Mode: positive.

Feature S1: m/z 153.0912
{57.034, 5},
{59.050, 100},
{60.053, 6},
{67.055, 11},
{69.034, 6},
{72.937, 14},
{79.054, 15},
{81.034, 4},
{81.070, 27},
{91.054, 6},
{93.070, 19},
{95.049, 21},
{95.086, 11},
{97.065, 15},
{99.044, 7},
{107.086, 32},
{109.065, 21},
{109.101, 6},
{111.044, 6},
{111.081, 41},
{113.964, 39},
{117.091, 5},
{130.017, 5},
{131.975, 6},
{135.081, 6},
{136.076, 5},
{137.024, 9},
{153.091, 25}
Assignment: Fragment formulas: 111.081 C7H11O+, 59.050 C3H7O+. Composition C9H13O2+; not identified further. Eluted at 0.7 min.

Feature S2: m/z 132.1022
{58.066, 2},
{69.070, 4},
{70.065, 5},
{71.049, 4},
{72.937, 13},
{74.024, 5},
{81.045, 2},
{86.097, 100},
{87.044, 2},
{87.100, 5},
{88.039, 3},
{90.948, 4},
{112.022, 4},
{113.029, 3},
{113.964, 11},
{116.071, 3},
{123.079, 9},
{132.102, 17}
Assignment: Fragment formulas: 86.097 C5H12N+, 74.024 C2H4NO2+, 71.049 C4H7O+, 70.065 C4H8N+. C6H14NO2+; most likely C6H13NO2 as [M+H]+. No structure assigned. Likely class: Carboxylic acids and derivatives. Eluted at 0.7 min.
Chance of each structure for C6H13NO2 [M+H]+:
  Leucine, CC(C)CC(N)C(=O)O (0.29)
  Isoleucine, CCC(C)C(N)C(=O)O (0.08)
  none of these (0.63)

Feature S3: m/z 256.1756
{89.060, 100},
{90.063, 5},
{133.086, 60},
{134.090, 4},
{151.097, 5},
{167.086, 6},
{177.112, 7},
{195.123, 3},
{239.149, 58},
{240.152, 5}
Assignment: Peaks explained: 239.149 C10H23O6+, 133.086 C6H13O3+, 89.060 C4H9O2+. C10H22O6, seen as [M+NH4]+; assigned to pentaethylene glycol, OCCOCCOCCOCCOCCO. Likely class: Organooxygen compounds. Eluted at 0.9 min.
Chance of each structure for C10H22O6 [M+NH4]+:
  pentaethylene glycol, OCCOCCOCCOCCOCCO (0.91)
  none of these (0.09)

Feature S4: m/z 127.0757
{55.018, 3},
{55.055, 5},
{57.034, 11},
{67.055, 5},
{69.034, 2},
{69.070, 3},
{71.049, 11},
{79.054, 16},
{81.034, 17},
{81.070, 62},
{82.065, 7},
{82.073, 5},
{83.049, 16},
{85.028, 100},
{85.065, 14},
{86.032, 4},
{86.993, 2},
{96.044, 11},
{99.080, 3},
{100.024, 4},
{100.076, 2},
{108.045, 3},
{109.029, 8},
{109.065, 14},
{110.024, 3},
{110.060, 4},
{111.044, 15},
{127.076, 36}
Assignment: Fragment formulas: 85.028 C4H5O2+, 81.070 C6H9+, 81.034 C5H5O+. Composition C7H11O2+; not identified further. Eluted at 0.6 min.

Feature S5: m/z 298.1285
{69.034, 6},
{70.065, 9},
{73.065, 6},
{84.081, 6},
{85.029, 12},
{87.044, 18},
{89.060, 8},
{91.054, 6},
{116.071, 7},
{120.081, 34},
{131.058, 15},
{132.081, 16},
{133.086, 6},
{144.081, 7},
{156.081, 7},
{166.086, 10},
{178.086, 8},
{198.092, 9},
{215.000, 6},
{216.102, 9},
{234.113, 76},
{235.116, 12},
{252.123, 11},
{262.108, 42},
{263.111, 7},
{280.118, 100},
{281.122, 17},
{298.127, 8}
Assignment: Fragment formulas: 280.118 C14H18NO5+, 262.108 C14H16NO4+, 234.113 C13H16NO3+. C14H20NO6+; most likely C14H19NO6 as [M+H]+. No structure assigned. Likely class: Carboxylic acids and derivatives. Eluted at 0.7 min.
Chance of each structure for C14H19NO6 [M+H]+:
  O=C(O)C(Cc1ccccc1)NCC1(O)OCC(O)C1O (0.24)
  O=C(O)C(Cc1ccccc1)NCC(=O)C(O)C(O)CO (0.19)
  none of these (0.57)

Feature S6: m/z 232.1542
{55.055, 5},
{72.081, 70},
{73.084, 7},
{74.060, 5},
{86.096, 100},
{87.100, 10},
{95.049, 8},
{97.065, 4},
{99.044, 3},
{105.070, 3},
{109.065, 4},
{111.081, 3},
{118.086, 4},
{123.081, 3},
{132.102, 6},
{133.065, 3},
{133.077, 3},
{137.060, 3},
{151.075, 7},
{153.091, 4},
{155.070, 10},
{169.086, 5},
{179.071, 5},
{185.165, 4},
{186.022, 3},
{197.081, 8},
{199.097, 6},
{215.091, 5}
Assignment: Composition C11H22NO4+; not identified further. Likely class: Carboxylic acids and derivatives. Eluted at 1.0 min.

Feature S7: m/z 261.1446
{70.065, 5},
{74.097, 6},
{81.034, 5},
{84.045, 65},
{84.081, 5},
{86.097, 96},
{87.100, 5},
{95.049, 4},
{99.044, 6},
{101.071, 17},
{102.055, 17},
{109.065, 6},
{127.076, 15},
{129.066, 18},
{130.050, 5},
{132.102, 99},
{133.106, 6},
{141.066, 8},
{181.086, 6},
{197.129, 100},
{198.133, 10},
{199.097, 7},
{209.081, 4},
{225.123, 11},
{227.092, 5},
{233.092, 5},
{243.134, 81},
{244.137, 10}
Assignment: Assigned ions: 243.134 C11H19N2O4+, 197.129 C10H17N2O2+, 132.102 C6H14NO2+, 86.097 C5H12N+. C11H21N2O5+; most likely C11H20N2O5 as [M+H]+. No structure assigned. Likely class: Carboxylic acids and derivatives. Eluted at 0.8 min.
Chance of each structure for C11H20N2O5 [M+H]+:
  glutamylisoleucine, CCC(C)C(NC(=O)C(N)CCC(=O)O)C(=O)O (0.43)
  Glu-Leu, CC(C)CC(NC(=O)C(N)CCC(=O)O)C(=O)O (0.03)
  gamma-Glu-Ile, CCC(C)C(NC(=O)CCC(N)C(=O)O)C(=O)O (0.03)
  none of these (0.51)

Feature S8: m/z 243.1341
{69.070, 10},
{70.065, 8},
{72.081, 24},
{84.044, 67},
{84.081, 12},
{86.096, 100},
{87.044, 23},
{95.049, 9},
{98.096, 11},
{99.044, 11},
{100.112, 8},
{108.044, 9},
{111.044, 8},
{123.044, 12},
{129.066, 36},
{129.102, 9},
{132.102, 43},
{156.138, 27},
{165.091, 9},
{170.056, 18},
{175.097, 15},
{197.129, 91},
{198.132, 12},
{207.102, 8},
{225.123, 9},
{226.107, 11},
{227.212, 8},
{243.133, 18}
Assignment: Fragment formulas: 197.129 C10H17N2O2+, 132.102 C6H14NO2+, 86.096 C5H12N+, 84.044 C4H6NO+. Composition C11H19N2O4+; not identified further. Eluted at 0.6 min.

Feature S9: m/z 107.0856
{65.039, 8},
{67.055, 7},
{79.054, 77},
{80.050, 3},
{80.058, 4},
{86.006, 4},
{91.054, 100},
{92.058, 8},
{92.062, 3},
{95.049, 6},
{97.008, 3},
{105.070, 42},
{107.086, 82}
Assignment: Peaks explained: 91.054 C7H7+, 79.054 C6H7+, 67.055 C5H7+, 65.039 C5H5+. Composition C8H11+; not identified further. Eluted at 0.9 min.

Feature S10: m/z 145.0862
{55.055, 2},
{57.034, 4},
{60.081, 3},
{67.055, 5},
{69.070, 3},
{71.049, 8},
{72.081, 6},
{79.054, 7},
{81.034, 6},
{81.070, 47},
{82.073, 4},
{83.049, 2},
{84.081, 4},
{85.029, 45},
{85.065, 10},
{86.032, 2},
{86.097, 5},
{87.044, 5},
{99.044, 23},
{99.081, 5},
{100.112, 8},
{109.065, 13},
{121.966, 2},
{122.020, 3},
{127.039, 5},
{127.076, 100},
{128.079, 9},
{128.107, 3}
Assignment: Main product ions: 127.076 C7H11O2+, 99.044 C5H7O2+, 85.029 C4H5O2+, 81.070 C6H9+. C7H13O3+; most likely C7H12O3 as [M+H]+. No structure assigned. Eluted at 0.6 min.
Chance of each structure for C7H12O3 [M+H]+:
  3-(oxolan-2-yl)propanoic acid, O=C(O)CCC1CCCO1 (0.06)
  5-(2-hydroxypropyl)oxolan-2-one, CC(O)CC1CCC(=O)O1 (0.04)
  none of these (0.90)

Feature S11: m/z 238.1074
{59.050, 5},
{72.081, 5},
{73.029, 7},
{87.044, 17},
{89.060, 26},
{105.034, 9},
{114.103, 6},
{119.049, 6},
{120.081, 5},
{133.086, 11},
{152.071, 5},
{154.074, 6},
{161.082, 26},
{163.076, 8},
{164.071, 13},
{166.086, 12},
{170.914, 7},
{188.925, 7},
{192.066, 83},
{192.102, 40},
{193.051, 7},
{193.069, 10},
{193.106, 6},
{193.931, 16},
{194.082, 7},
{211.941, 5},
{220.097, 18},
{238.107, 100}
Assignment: Main product ions: 192.102 C11H14NO2+, 192.066 C10H10NO3+, 89.060 C4H9O2+. C12H16NO4+; most likely C12H15NO4 as [M+H]+. No structure assigned. Eluted at 0.7 min.

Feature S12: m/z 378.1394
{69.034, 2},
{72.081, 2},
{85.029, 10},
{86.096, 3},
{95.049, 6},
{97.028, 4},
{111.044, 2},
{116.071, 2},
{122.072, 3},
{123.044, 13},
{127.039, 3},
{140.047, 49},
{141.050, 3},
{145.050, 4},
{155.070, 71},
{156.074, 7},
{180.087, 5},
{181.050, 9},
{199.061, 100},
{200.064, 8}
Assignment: Glucosyringic acid, COc1cc(C(=O)O)cc(OC)c1OC1OC(CO)C(O)C(O)C1O or a close isomer (C15H20O10, [M+NH4]+). Likely class: Tannins. Eluted at 0.9 min.
Chance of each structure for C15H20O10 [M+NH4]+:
  Glucosyringic acid, COc1cc(C(=O)O)cc(OC)c1OC1OC(CO)C(O)C(O)C1O (0.40)
  Benzoic acid + 1O, 2MeO, O-Hex, COc1cc(C(=O)OC2OC(CO)C(O)C(O)C2O)cc(OC)c1O (0.12)
  none of these (0.48)

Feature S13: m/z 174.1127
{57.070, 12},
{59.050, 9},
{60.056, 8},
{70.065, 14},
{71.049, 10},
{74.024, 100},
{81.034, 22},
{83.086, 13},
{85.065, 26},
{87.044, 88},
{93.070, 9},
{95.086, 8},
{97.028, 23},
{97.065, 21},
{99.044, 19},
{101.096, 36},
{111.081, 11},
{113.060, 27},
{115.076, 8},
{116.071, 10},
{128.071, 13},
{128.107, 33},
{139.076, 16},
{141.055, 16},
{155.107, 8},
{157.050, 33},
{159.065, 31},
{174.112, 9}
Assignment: Peaks explained: 128.107 C7H14NO+, 101.096 C6H13O+, 87.044 C4H7O2+, 74.024 C2H4NO2+. C8H16NO3+; most likely C8H15NO3 as [M+H]+. No structure assigned. Likely class: Carboxylic acids and derivatives. Eluted at 0.6 min.
Chance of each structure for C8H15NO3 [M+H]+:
  2-amino-4-oxooctanoic acid, CCCCC(=O)CC(N)C(=O)O (0.13)
  CC(C)CC(=O)CC(N)C(=O)O (in silico) (0.05)
  none of these (0.82)

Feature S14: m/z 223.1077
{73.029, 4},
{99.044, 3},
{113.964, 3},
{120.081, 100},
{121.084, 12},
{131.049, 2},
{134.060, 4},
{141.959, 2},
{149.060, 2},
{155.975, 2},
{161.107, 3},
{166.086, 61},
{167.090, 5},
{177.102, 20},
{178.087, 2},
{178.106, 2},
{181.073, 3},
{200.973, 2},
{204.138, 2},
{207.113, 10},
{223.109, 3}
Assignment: Putatively Glycyl-L-phenylalanine (C11H14N2O3, [M+H]+): NCC(=O)NC(Cc1ccccc1)C(=O)O. Belongs to Organic acids and derivatives > Carboxylic acids and derivatives. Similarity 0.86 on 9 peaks. Eluted at 1.0 min.

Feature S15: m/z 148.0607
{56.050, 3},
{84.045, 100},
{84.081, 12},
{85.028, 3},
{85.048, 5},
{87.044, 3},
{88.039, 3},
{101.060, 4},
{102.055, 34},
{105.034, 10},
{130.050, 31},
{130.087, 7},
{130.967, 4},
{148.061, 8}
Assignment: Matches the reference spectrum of glutamic acid. Formula C5H9NO4, ion [M+H]+, structure NC(CCC(=O)O)C(=O)O. Belongs to Carboxylic acids and derivatives. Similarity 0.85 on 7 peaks. Eluted at 0.8 min.

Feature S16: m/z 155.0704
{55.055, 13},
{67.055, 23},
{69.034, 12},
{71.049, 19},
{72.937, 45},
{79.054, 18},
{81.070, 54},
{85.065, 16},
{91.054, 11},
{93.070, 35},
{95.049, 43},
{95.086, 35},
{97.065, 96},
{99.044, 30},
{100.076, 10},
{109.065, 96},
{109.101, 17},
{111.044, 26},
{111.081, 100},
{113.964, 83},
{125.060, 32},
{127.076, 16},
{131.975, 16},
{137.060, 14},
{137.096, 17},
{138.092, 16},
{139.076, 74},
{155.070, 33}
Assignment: Fragments: 111.081 C7H11O+, 109.065 C7H9O+, 97.065 C6H9O+, 95.049 C6H7O+, 93.070 C7H9+, 81.070 C6H9+. Composition C8H11O3+; not identified further. Eluted at 1.0 min.

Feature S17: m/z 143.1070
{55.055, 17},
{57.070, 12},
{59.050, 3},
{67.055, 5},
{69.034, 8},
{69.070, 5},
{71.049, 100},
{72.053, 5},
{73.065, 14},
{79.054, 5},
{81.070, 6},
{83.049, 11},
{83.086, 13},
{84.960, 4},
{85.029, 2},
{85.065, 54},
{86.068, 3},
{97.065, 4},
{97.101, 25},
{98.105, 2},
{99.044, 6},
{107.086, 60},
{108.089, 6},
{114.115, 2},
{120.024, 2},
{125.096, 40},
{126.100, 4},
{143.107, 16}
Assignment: Fragments: 125.096 C8H13O+, 107.086 C8H11+, 97.101 C7H13+, 85.065 C5H9O+, 71.049 C4H7O+, 55.055 C4H7+. Composition C8H15O2+; not identified further. Eluted at 0.9 min.

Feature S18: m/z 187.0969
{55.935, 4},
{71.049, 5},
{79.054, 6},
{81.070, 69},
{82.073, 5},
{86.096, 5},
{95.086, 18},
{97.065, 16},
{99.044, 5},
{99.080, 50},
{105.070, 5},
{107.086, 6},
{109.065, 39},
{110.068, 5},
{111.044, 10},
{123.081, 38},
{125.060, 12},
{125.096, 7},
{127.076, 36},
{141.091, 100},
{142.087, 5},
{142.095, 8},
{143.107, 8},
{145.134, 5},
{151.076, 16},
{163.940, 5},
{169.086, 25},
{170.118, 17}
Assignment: Main product ions: 141.091 C8H13O2+, 99.080 C6H11O+, 81.070 C6H9+. Composition C9H15O4+; not identified further. Eluted at 0.9 min.

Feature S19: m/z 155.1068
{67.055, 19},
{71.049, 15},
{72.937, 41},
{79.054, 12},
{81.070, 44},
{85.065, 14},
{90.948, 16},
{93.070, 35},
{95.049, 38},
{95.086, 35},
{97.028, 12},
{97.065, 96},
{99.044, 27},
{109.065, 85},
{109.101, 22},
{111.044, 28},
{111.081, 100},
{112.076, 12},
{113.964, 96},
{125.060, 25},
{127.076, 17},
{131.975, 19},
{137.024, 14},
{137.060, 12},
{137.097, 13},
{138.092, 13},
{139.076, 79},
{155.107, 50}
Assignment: Fragment formulas: 139.076 C8H11O2+, 111.081 C7H11O+, 109.065 C7H9O+, 97.065 C6H9O+. C9H15O2+; most likely C9H14O2 as [M+H]+. No structure assigned. Eluted at 0.9 min.
Chance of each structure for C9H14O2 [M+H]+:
  4-methyloct-3-ene-2,7-dione, CC(=O)C=C(C)CCC(C)=O (0.06)
  3-methyloct-3-ene-2,7-dione, CC(=O)CCC=C(C)C(C)=O (0.06)
  none of these (0.88)

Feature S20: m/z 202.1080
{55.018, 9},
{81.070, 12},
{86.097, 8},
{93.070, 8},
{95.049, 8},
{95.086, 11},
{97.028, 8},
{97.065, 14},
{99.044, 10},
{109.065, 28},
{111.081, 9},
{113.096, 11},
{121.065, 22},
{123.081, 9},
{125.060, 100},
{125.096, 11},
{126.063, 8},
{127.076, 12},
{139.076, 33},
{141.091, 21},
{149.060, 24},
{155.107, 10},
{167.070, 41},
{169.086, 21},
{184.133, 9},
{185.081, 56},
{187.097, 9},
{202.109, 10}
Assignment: Fragment formulas: 185.081 C9H13O4+, 167.070 C9H11O3+, 125.060 C7H9O2+. Composition C9H16NO4+; not identified further. Eluted at 1.0 min.

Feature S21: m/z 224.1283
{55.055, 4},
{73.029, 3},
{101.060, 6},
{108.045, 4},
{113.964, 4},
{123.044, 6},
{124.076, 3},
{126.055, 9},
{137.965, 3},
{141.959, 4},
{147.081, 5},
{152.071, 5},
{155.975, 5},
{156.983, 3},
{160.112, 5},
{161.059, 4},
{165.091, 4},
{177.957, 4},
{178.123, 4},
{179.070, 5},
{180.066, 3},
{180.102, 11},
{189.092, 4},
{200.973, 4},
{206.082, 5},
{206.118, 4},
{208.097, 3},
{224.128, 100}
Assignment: Peaks explained: 180.102 C10H14NO2+, 126.055 C6H8NO2+, 101.060 C5H9O2+. Composition C12H18NO3+; not identified further. Eluted at 0.8 min.

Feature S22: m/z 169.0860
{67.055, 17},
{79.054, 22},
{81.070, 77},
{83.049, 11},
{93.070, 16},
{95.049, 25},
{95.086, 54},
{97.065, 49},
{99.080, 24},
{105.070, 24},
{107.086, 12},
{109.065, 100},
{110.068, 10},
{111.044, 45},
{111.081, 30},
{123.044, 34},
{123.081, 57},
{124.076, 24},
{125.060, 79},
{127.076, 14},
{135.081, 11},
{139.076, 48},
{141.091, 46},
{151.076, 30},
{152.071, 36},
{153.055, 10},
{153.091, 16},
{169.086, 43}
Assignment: Main product ions: 125.060 C7H9O2+, 109.065 C7H9O+. Composition C9H13O3+; not identified further. Possibly an in-source product of S18. Eluted at 0.9 min.

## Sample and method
Sample origin: Homo sapiens
Acquired on: Q Exactive
Study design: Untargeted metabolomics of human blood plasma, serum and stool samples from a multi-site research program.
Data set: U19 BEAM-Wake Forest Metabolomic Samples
